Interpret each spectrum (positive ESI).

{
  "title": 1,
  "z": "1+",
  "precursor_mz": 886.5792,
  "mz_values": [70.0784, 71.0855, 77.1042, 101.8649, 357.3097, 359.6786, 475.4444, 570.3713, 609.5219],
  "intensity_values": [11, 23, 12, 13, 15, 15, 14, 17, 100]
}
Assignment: Not annotated.

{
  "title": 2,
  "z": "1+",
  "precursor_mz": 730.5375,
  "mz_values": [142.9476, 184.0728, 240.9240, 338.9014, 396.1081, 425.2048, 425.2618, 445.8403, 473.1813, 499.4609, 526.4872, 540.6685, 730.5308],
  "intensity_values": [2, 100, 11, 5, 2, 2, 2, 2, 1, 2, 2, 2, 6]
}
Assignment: Level 3: PC 32:2 | C40H76NO8P | [M+H]+.
Peak formulas, by exact mass: 184.0728 C5H15NO4P+; 730.5308 precursor

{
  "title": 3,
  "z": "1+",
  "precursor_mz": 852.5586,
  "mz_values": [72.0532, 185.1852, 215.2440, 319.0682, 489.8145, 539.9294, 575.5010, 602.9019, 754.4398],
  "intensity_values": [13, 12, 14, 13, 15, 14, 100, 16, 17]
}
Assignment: Lipid: PI 34:2 (C43H79O13P, [M+NH4]+).
Peak formulas, by exact mass: 319.0682 C15H13NO7+•; 575.5010 C37H67O4+

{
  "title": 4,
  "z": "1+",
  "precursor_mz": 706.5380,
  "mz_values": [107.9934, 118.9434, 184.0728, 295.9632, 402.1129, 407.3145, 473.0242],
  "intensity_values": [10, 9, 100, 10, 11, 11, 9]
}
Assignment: Lipid: PC 30:0 (C38H76NO8P, [M+H]+). Only the total of carbons and double bonds is known.
Peak formulas, by exact mass: 107.9934 CH2NO5+; 184.0728 C5H15NO4P+

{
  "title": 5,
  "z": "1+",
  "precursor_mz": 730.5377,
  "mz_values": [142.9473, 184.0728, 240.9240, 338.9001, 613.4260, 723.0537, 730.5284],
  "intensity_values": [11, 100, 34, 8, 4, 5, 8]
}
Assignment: Lipid: PC 32:2 (C40H76NO8P, [M+H]+). Only the total of carbons and double bonds is known.
Peak formulas, by exact mass: 184.0728 C5H15NO4P+; 730.5284 precursor

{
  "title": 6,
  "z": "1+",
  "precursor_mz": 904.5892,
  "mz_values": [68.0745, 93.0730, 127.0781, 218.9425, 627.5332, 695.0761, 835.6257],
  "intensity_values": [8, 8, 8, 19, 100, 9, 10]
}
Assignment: [M+NH4]+ of PI 38:4, C47H83O13P (rule-based lipid annotation). Sum composition; the individual chains are not resolved.
Peak formulas, by exact mass: 627.5332 C41H71O4+

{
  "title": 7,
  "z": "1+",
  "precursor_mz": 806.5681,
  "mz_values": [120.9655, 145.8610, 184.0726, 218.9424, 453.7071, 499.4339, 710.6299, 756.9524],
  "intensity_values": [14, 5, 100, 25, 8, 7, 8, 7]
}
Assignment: Lipid: PC 38:6 (C46H80NO8P, [M+H]+). Only the total of carbons and double bonds is known.
Peak formulas, by exact mass: 184.0726 C5H15NO4P+; 499.4339 C30H59O5+

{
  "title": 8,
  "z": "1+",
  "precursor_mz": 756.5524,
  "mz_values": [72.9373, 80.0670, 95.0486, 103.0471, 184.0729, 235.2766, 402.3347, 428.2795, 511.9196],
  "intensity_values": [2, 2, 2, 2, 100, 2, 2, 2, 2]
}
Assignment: Fragments are those of a phosphatidylcholine. Mass fits PC 34:3, C42H78NO8P, as [M+H]+. Only the total of carbons and double bonds is known.
Peak formulas, by exact mass: 184.0729 C5H15NO4P+

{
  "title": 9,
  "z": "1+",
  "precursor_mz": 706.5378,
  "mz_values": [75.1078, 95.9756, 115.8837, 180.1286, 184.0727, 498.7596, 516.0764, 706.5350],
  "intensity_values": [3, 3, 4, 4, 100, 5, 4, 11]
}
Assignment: phosphatidylcholine; PC 30:0; C38H76NO8P; [M+H]+. Only the total of carbons and double bonds is known.
Peak formulas, by exact mass: 184.0727 C5H15NO4P+; 706.5350 precursor

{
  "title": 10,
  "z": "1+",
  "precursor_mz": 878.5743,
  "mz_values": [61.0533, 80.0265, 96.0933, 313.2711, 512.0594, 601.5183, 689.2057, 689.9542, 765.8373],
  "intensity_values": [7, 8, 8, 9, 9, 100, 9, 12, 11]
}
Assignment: Level 3: PI 36:3 | C45H81O13P | [M+NH4]+. Only the total of carbons and double bonds is known.
Peak formulas, by exact mass: 601.5183 C39H69O4+

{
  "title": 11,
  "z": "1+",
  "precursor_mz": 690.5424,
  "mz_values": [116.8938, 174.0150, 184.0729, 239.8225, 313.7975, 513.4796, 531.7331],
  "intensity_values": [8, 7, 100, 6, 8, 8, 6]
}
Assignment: ether phosphatidylcholine; PC O-30:1; C38H76NO7P; [M+H]+.
Peak formulas, by exact mass: 174.0150 C2H9NO6P+; 184.0729 C5H15NO4P+

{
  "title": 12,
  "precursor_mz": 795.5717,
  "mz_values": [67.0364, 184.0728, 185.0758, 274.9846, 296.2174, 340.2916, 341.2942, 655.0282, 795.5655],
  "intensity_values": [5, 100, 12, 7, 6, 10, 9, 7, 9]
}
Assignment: No confident match or formula.

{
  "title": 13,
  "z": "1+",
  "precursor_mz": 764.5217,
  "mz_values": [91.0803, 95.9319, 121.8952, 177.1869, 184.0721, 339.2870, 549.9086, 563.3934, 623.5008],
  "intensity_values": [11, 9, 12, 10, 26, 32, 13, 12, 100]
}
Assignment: Composition C43H75NO8P+; not identified further. Likely class: Glycerophospholipids.
Peak formulas, by exact mass: 184.0721 C5H15NO4P+; 339.2870 C21H39O3+; 623.5008 C41H67O4+ (loss of C2H8NO4P)

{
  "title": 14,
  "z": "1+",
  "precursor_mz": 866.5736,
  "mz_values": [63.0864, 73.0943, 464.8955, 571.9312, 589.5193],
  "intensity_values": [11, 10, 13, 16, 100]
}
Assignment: phosphatidylinositol; PI 35:2; C44H81O13P; [M+NH4]+.
Peak formulas, by exact mass: 589.5193 C38H69O4+

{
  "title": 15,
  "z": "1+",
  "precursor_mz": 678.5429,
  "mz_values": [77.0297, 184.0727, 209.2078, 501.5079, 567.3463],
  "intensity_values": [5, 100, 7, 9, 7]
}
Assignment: ether phosphatidylcholine; PC O-29:0; C37H76NO7P; [M+H]+. Only the total of carbons and double bonds is known.
Peak formulas, by exact mass: 184.0727 C5H15NO4P+

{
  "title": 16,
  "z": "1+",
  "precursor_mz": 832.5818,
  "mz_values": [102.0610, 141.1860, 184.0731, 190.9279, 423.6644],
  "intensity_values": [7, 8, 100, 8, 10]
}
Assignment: Fragments are those of a phosphatidylcholine. Mass fits PC 40:7, C48H82NO8P, as [M+H]+.
Peak formulas, by exact mass: 184.0731 C5H15NO4P+

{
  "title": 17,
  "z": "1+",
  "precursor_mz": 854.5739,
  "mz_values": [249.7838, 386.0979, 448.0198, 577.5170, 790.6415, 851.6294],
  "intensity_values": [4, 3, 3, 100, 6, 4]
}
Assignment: Level 3: PI 34:1 | C43H81O13P | [M+NH4]+. Sum composition; the individual chains are not resolved.
Peak formulas, by exact mass: 577.5170 C37H69O4+

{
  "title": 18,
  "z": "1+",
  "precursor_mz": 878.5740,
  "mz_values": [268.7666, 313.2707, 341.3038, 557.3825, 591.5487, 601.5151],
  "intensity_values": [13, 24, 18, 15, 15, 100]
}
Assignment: phosphatidylinositol; PI 36:3; C45H81O13P; [M+NH4]+. Only the total of carbons and double bonds is known.
Peak formulas, by exact mass: 341.3038 C21H41O3+; 557.3825 C30H56NO6P+•; 591.5487 C42H71O+; 601.5151 C39H69O4+

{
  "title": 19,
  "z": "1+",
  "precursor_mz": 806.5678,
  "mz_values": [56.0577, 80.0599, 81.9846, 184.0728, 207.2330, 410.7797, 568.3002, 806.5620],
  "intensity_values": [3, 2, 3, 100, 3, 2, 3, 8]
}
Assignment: Level 3: PC 38:6 | C46H80NO8P | [M+H]+.
Peak formulas, by exact mass: 184.0728 C5H15NO4P+; 806.5620 precursor

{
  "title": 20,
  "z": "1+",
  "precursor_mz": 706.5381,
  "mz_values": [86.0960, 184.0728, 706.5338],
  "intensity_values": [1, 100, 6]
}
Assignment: [M+H]+ of PC 30:0, C38H76NO8P.
Peak formulas, by exact mass: 184.0728 C5H15NO4P+; 706.5338 precursor

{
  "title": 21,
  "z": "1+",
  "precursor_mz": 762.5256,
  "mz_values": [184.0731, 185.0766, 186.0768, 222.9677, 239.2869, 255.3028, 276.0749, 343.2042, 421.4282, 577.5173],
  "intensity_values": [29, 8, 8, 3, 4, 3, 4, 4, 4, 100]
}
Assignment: Lipid: PS 34:1 (C40H76NO10P, [M+H]+).
Peak formulas, by exact mass: 577.5173 C37H69O4+ (loss of C3H8NO6P)

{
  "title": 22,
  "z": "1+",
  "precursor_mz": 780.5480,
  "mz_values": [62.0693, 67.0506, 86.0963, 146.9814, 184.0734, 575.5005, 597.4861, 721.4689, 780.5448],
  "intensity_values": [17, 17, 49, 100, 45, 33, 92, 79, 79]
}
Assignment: C42H80NNaO8P+; most likely C42H80NO8P as [M+Na]+. No structure assigned. Likely class: Glycerophospholipids.
Peak formulas, by exact mass: 86.0963 C5H12N+; 146.9814 C2H5NaO4P+; 780.5448 precursor

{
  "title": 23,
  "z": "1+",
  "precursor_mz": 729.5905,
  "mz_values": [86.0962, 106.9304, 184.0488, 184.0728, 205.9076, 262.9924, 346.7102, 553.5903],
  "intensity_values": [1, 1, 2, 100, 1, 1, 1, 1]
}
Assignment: Level 3: SM 36:2;O2 | C41H81N2O6P | [M+H]+. Sum composition; the individual chains are not resolved.
Peak formulas, by exact mass: 184.0728 C5H15NO4P+

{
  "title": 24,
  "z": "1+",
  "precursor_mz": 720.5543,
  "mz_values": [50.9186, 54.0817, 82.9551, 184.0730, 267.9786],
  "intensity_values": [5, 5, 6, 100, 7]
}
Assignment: phosphatidylcholine; PC 31:0; C39H78NO8P; [M+H]+. Only the total of carbons and double bonds is known.
Peak formulas, by exact mass: 184.0730 C5H15NO4P+

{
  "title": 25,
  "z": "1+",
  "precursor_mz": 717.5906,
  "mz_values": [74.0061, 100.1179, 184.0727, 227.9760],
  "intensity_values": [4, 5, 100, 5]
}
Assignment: [M+H]+ of SM 35:1;O2, C40H81N2O6P.
Peak formulas, by exact mass: 184.0727 C5H15NO4P+

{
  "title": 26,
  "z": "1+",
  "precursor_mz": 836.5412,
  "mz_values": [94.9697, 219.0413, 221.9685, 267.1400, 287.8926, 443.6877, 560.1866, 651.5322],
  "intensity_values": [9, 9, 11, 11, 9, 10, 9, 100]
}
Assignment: phosphatidylserine; PS 40:6; C46H78NO10P; [M+H]+.
Peak formulas, by exact mass: 219.0413 C8H12O5P+

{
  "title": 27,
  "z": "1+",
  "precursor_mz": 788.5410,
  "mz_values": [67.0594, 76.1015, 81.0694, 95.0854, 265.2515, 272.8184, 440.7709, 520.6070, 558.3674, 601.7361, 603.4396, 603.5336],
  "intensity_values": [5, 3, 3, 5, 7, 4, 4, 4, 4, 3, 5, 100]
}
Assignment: Lipid: PS 36:2 (C42H78NO10P, [M+H]+). Sum composition; the individual chains are not resolved.
Peak formulas, by exact mass: 95.0854 C7H11+; 265.2515 C18H33O+; 603.5336 C39H71O4+ (loss of C3H8NO6P)

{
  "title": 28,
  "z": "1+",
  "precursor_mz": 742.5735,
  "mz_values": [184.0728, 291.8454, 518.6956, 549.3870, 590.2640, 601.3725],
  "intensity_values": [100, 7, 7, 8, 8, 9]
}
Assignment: Level 3: PC O-34:3 | C42H80NO7P | [M+H]+. Only the total of carbons and double bonds is known.
Peak formulas, by exact mass: 184.0728 C5H15NO4P+

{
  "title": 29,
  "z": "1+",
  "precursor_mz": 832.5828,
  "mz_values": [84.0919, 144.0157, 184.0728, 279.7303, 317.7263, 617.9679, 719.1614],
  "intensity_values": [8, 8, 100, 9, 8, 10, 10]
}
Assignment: phosphatidylcholine; PC 40:7; C48H82NO8P; [M+H]+.
Peak formulas, by exact mass: 184.0728 C5H15NO4P+

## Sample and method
Organism: Homo sapiens
Mass spectrometer: Thermo Q Exactive Orbitrap
Study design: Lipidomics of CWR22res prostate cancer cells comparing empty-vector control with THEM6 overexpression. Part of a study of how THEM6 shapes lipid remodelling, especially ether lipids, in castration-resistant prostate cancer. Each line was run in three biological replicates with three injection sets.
Preparation in this study: Monophasic extraction of cell plates with butanol-methanol 1:1; reversed-phase Acquity CSH C18 (100 x 2.1 mm, 1.7 um) on Q Exactive Orbitrap, positive mode.
Run details: material: prostate cancer cells; genotype: THEM6 overexpression; strain: CWR22res; extract: butanol-methanol 1:1
Study: THEM6-mediated lipid remodelling sustains stress resistance in cancer (Part 3)
Accession: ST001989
